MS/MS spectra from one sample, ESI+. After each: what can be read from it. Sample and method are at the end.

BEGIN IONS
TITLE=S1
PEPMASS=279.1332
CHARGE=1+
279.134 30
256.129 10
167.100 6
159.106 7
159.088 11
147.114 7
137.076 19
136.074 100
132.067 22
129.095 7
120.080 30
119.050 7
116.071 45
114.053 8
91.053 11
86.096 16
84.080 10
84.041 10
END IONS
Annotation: Ion C14H19N2O4+, likely [M+H]+ of C14H18N2O4; structure open. Likely class: Carboxylic acids and derivatives. tR 45 s.
Ranked candidates for C14H18N2O4 [M+H]+: tyrosyl-proline, NC(Cc1ccc(O)cc1)C(=O)N1CCCC1C(=O)O 0.40; C=CCC(NC(=O)C(N)Cc1ccc(O)cc1)C(=O)O 0.03; other 0.57
Peak formulas, by exact mass: 84.080 C5H10N+ (C9H9NO4 lost); 86.096 C5H12N+ (C9H7NO4 lost); 91.053 C7H7+ (C7H12N2O4 lost); 116.071 C5H10NO2+ (C9H9NO2 lost); 119.050 C8H7O+ (C6H12N2O3 lost); 120.080 C8H10N+ (C6H9NO4 lost); 132.067 C8H8N2+•; 136.074 C8H10NO+ (C6H9NO3 lost); 279.134 precursor

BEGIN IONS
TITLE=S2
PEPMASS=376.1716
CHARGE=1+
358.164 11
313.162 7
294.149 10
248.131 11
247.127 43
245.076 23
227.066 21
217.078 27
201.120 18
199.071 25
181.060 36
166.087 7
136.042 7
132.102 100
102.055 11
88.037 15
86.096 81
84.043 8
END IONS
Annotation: Ion C15H26N3O8+, likely [M+H]+ of C15H25N3O8; structure open. Likely class: Polypeptides. tR 52 s.
Ranked candidates for C15H25N3O8 [M+H]+: Glu-Asp-Ile, CCC(C)C(NC(=O)C(CC(=O)O)NC(=O)C(N)CCC(=O)O)C(=O)O 0.06; Glu-Asp-Leu, CC(C)CC(NC(=O)C(CC(=O)O)NC(=O)C(N)CCC(=O)O)C(=O)O 0.04; other 0.90
Peak formulas, by exact mass: 84.043 C4H6NO+; 86.096 C5H12N+; 102.055 C4H8NO2+; 132.102 C6H14NO2+; 166.087 C9H12NO2+; 181.060 C8H9N2O3+ (C7H17NO5 lost); 199.071 C8H11N2O4+ (C7H15NO4 lost); 227.066 C9H11N2O5+ (C6H15NO3 lost); 245.076 C9H13N2O6+ (C6H13NO2 lost); 247.127 C10H19N2O5+ (C5H7NO3 lost)

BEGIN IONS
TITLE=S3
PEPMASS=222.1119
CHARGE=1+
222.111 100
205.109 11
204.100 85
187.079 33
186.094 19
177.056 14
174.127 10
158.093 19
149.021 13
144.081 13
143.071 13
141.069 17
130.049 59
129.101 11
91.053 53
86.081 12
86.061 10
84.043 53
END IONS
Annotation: Ion C12H16NO3+, likely [M+H]+ of C12H15NO3; structure open. tR 60 s.
Ranked candidates for C12H15NO3 [M+H]+: 5-amino-4-oxo-6-phenylhexanoic acid, NC(Cc1ccccc1)C(=O)CCC(=O)O 0.14; 4-amino-5-oxo-6-phenylhexanoic acid, NC(CCC(=O)O)C(=O)Cc1ccccc1 0.05; other 0.81
Peak formulas, by exact mass: 84.043 C4H6NO+ (C8H10O2 lost); 86.061 C4H8NO+ (C8H8O2 lost); 91.053 C7H7+ (C5H9NO3 lost); 130.049 C5H8NO3+ (C7H8 lost); 141.069 C11H9+ (CH7NO3 lost); 143.071 C10H9N+•; 144.081 C10H10N+ (C2H6O3 lost); 204.100 C12H14NO2+ (H2O lost); 205.109 C12H15NO2+•; 222.111 precursor

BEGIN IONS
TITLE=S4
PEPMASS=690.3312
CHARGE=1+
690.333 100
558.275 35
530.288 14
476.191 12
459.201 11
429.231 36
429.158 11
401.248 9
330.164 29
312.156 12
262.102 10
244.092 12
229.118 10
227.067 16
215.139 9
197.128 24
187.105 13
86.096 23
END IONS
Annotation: Ion C28H48N7O13+, likely [M+H]+ of C28H47N7O13; structure open. tR 66 s.
Peak formulas, by exact mass: 86.096 C5H12N+; 197.128 C10H17N2O2+; 215.139 C10H19N2O3+; 476.191 C13H30N7O12+; 690.333 precursor

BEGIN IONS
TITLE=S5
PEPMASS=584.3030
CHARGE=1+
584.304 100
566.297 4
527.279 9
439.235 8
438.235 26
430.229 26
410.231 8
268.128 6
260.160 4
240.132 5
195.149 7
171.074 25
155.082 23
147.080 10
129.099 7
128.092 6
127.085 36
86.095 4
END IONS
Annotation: Ion C25H42N7O9+, likely [M+H]+ of C25H41N7O9; structure open. Likely class: Polypeptides. tR 91 s.
Peak formulas, by exact mass: 127.085 C6H11N2O+; 147.080 C10H11O+; 155.082 C7H11N2O2+; 171.074 C5H9N5O2+•; 195.149 C11H19N2O+; 430.229 C18H32N5O7+ (C7H10N2O2 lost); 438.235 C20H32N5O6+ (C5H10N2O3 lost); 527.279 C23H39N6O8+ (C2H3NO lost); 584.304 precursor

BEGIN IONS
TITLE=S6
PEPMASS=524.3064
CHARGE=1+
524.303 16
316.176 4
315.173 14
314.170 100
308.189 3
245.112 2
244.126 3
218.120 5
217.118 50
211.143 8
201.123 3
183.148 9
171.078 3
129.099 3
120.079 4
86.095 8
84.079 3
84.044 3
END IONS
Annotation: Ion C25H42N5O7+, likely [M+H]+ of C25H41N5O7; structure open. Likely class: Polypeptides. tR 137 s.
Ranked candidates for C25H41N5O7 [M+H]+: CCC(C)C(NC(=O)C1CCCN1)C(=O)N1CCCC1C(=O)N1CCCC1C(=O)NC(C(=O)O)C(C)O (in silico) 0.16; CC(C)CC(NC(=O)C1CCCN1)C(=O)N1CCCC1C(=O)N1CCCC1C(=O)NC(C(=O)O)C(C)O (in silico) 0.08; other 0.76
Peak formulas, by exact mass: 183.148 C10H19N2O+; 211.143 C11H19N2O2+; 217.118 C9H17N2O4+; 314.170 C14H24N3O5+; 524.303 precursor

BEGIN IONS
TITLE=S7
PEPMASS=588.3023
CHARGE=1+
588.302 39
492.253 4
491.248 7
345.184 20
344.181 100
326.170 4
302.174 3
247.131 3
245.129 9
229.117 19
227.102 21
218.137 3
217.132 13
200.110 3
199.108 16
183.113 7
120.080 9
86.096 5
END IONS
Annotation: Ion C29H42N5O8+, likely [M+H]+ of C29H41N5O8; structure open. Likely class: Polypeptides. tR 155 s.
Ranked candidates for C29H41N5O8 [M+H]+: CC(C)C(NC(=O)C(CCC(=O)O)NC(=O)C1CCCN1C(=O)C(Cc1ccccc1)NC(=O)C1CCCN1)C(=O)O (in silico) 0.18; CC(C)C(NC(=O)C(CCC(=O)O)NC(=O)C1CCCN1C(=O)C1CCCN1C(=O)C(N)Cc1ccccc1)C(=O)O (in silico) 0.03; other 0.79
Peak formulas, by exact mass: 86.096 C5H12N+; 120.080 C8H10N+; 183.113 C9H15N2O2+; 199.108 C9H15N2O3+; 227.102 C10H15N2O4+; 229.117 C10H17N2O4+; 245.129 C14H17N2O2+; 344.181 C15H26N3O6+; 491.248 C24H35N4O7+ (C5H7NO lost); 588.302 precursor

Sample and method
Species named by the depositors: Homo sapiens
Mass spectrometer: maXis
Study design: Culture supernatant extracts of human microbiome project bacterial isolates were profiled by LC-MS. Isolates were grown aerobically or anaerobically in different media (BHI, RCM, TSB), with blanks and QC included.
Preparation in this study: Culture supernatant cleaned by Oasis HLB SPE (wash 5% methanol, elute 100% methanol); reverse phase C18 LC-MS, positive ESI, maXis Impact HD.
Run details: setting: aerobic; material: culture supernatant; strain: Escherichia coli MS 198-1; extract: SPE, 100% methanol elution; method: C18 reverse phase, positive ESI, maXis Impact HD; medium: brain heart infusion broth
Project: HMP cultures full set
